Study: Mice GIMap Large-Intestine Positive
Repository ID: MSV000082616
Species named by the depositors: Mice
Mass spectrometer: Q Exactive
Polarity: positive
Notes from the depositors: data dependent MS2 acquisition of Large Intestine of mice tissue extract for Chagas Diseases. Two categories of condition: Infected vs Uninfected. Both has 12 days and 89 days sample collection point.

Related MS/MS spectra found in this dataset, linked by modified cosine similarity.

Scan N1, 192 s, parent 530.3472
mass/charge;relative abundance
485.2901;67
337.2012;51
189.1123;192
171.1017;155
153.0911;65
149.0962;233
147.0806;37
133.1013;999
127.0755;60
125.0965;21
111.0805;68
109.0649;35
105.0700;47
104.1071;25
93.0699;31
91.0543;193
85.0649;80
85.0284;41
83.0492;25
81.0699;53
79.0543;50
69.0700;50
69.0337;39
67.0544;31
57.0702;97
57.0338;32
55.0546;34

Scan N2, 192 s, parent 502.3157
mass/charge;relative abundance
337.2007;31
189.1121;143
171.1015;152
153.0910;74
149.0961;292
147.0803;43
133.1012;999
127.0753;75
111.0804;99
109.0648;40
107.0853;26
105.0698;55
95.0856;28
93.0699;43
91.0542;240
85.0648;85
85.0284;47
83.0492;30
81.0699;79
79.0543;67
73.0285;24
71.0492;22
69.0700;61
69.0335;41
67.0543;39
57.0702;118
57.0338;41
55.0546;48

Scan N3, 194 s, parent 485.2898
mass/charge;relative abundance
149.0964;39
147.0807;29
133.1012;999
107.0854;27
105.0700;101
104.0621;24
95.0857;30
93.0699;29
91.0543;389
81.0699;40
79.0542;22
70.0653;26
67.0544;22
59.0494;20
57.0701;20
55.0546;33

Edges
N1 = N2 +C2H4 (28.0315)
N2 = N3 +H3N (17.0260)

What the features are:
N2: Main product ions: 149.0961 C10H13O+, 133.1012 C10H13+. C29H40O6, [M+NH4]+: c1cc(C2OC(CCC)C3OC(c4ccc(CCC)cc4)OC(C(O)CO)C3O2)ccc1CCC or an isomer (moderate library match). (Benzenoids > Benzene and substituted derivatives)
N1: Ion C31H48NO6+, likely [M+NH4]+ of C31H44O6; structure open. Class: Benzene and substituted derivatives.
N3: Peaks explained: 133.1012 C10H13+, 105.0700 C8H9+, 91.0543 C7H7+, 81.0699 C6H9+. Composition C29H41O6+; not identified further. Class: Benzene and substituted derivatives.
